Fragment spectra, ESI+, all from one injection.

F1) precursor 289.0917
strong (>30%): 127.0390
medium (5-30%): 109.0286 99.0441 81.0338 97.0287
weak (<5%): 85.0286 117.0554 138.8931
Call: Main product ions: 127.0390 C6H7O3+, 109.0286 C6H5O2+, 99.0441 C5H7O2+. Ion formula C12H17O8+; adduct and structure open. RT = 0.1 min

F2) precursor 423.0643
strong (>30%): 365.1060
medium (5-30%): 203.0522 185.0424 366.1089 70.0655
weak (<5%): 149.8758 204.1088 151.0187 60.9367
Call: No annotation. RT = 1.3 min

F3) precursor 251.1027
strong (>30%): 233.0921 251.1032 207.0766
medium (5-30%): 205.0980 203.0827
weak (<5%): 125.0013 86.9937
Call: Fragment formulas: 233.0921 C12H13N2O3+, 207.0766 C10H11N2O3+, 205.0980 C11H13N2O2+. Ion C12H15N2O4+, likely [M+H]+ of C12H14N2O4; structure open. RT = 1.3 min

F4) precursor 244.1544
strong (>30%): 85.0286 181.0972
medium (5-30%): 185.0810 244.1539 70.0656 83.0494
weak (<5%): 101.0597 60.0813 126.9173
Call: CAR 5:1, C12H22NO4, [M]+ (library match). (acylcarnitine). RT = 1.2 min

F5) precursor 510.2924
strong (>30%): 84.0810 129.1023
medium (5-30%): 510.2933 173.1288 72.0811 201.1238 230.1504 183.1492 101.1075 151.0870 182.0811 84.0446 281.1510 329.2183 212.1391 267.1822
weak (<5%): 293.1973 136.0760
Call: Ion C24H40N5O7+, likely [M+H]+ of C24H39N5O7; structure open. Likely class: Polypeptides. RT = 0.6 min.
Chance of each structure for C24H39N5O7 [M+H]+: CC(C)C(N)C(=O)NC(C(=O)NC(CCCCN)C(=O)NC(Cc1ccc(O)cc1)C(=O)O)C(C)O (in silico), p=7% | CC(C)C(NC(=O)C(NC(=O)C(N)CCCCN)C(C)O)C(=O)NC(Cc1ccc(O)cc1)C(=O)O (in silico), p=4% | none of these, p=89%

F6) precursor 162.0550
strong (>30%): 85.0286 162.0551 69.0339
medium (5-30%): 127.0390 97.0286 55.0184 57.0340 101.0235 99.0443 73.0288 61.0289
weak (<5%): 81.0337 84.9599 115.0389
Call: Ion formula C9H8NO2+; adduct and structure open. RT = 0.7 min

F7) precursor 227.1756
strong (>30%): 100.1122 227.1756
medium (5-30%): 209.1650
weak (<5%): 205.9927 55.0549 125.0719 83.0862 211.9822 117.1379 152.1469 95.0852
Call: Ion formula C12H23N2O2+; adduct and structure open. RT = 1.2 min

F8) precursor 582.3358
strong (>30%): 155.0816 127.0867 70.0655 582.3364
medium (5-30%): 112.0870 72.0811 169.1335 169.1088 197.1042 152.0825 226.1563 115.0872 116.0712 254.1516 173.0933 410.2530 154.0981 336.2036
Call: Assigned ions: 155.0816 C7H11N2O2+, 127.0867 C6H11N2O+, 70.0655 C4H8N+. Ion C25H44N9O7+, likely [M+H]+ of C25H43N9O7; structure open. Likely class: Polypeptides. RT = 0.5 min

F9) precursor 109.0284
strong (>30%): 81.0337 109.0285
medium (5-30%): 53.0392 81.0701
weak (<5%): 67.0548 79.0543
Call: Ion formula C6H5O2+; adduct and structure open. RT = 0.8 min.
Chance of each structure: 1,4-benzoquinone, O=C1C=CC(=O)C=C1 as [M+H]+, p=27% | 5-Hydroxymethyl-2-furancarboxaldehyde, O=Cc1ccc(CO)o1 as [M+H-H2O]+, p=10% | 1,2-Benzoquinone, O=C1C=CC=CC1=O as [M+H]+, p=6% | none of these, p=57%

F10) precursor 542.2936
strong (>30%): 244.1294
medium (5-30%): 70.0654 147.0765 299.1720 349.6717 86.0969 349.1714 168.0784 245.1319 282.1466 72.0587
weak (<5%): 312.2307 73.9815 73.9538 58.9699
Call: Main product ions: 349.1714 C13H25N4O7+, 299.1720 C13H23N4O4+, 244.1294 C10H18N3O4+, 147.0765 C5H11N2O3+, 86.0969 C5H12N+, 70.0654 C4H8N+. Ion C23H40N7O8+, likely [M+H]+ of C23H39N7O8; structure open. Likely class: Polypeptides. RT = 1.4 min.
Chance of each structure for C23H39N7O8 [M+H]+: CC(C)CC(NC(=O)CNC(=O)C(N)CCC(N)=O)C(=O)N1CCCC1C(=O)NC(CCC(N)=O)C(=O)O (in silico), p=10% | CCC(C)C(NC(=O)CNC(=O)C(N)CCC(N)=O)C(=O)N1CCCC1C(=O)NC(CCC(N)=O)C(=O)O (in silico), p=3% | none of these, p=87%

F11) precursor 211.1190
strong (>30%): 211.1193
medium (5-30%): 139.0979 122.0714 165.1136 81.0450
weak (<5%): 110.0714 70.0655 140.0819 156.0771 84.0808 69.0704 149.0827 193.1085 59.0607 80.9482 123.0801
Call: Ion C9H15N4O2+, likely [M+H]+ of C9H14N4O2; structure open. RT = 0.4 min.
Chance of each structure for C9H14N4O2 [M+H]+: Cc1ncc(CNC(=O)C(C)O)c(N)n1 (in silico), p=19% | none of these, p=81%

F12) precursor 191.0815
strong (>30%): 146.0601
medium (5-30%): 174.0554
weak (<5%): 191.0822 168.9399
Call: Ion formula C10H11N2O2+; adduct and structure open. RT = 1.2 min

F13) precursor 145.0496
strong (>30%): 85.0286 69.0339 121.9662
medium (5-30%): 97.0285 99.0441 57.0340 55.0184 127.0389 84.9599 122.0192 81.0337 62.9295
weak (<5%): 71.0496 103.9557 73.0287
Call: Ion formula C6H9O4+; adduct and structure open. RT = 0.2 min

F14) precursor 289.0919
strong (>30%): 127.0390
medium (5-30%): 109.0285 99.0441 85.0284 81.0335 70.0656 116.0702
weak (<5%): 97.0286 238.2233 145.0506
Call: Ion formula C12H17O8+; adduct and structure open. RT = 0.7 min

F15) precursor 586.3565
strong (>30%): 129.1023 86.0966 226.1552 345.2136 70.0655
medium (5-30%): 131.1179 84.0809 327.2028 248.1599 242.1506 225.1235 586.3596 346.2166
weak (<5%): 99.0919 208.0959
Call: Main product ions: 345.2136 C15H29N4O5+, 226.1552 C11H20N3O2+, 129.1023 C6H13N2O+, 86.0966 C5H12N+. Ion C26H48N7O8+, likely [M+H]+ of C26H47N7O8; structure open. RT = 0.4 min

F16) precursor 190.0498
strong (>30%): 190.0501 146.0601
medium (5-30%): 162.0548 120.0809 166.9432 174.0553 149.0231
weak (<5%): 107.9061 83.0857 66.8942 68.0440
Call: Ion C10H8NO3+, likely [M+H]+ of C10H7NO3; structure open. RT = 1.3 min

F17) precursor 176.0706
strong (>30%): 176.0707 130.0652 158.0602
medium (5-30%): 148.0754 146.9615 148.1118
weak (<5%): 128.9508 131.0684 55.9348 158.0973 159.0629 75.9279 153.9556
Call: Fragment formulas: 158.0602 C10H8NO+, 148.0754 C9H10NO+, 130.0652 C9H8N+. Ion C10H10NO2+, likely [M+H]+ of C10H9NO2; structure open. RT = 0.7 min

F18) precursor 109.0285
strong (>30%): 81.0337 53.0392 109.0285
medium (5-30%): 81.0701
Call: Peaks explained: 81.0337 C5H5O+, 53.0392 C4H5+. Ion formula C6H5O2+; adduct and structure open. RT = 0.1 min.
Chance of each structure: 1,4-benzoquinone, O=C1C=CC(=O)C=C1 as [M+H]+, p=27% | 5-Hydroxymethyl-2-furancarboxaldehyde, O=Cc1ccc(CO)o1 as [M+H-H2O]+, p=10% | 1,2-Benzoquinone, O=C1C=CC=CC1=O as [M+H]+, p=6% | none of these, p=57%

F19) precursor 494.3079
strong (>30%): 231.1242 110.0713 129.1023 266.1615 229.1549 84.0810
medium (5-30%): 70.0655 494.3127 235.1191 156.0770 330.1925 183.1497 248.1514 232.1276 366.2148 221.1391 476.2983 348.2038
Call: Assigned ions: 266.1615 C12H20N5O2+, 231.1242 C12H15N4O+, 229.1549 C11H21N2O3+, 129.1023 C6H13N2O+, 110.0713 C5H8N3+, 84.0810 C5H10N+. Ion C23H40N7O5+, likely [M+H]+ of C23H39N7O5; structure open. Likely class: Polypeptides. RT = 0.4 min

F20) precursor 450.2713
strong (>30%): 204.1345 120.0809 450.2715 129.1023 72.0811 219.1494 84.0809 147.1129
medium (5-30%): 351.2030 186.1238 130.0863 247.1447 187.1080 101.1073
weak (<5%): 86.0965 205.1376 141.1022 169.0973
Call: Ion C22H36N5O5+, likely [M+H]+ of C22H35N5O5; structure open. Likely class: Polypeptides. RT = 0.6 min.
Chance of each structure for C22H35N5O5 [M+H]+: CC(C)C(N)C(=O)NC(Cc1ccccc1)C(=O)NCC(=O)NC(CCCCN)C(=O)O (in silico), p=22% | none of these, p=78%

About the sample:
MS platform: Q Exactive
Study design: Cheese-associated bacterial cultures were grown under different levels of iron limitation, with and without added iron, and extracted with methanol to look for siderophores. Cultures of two isolates and a CCA medium series are compared across dilution levels of the medium.
Run details: run type: medium control
Title: Cheese culture extracts 20190516
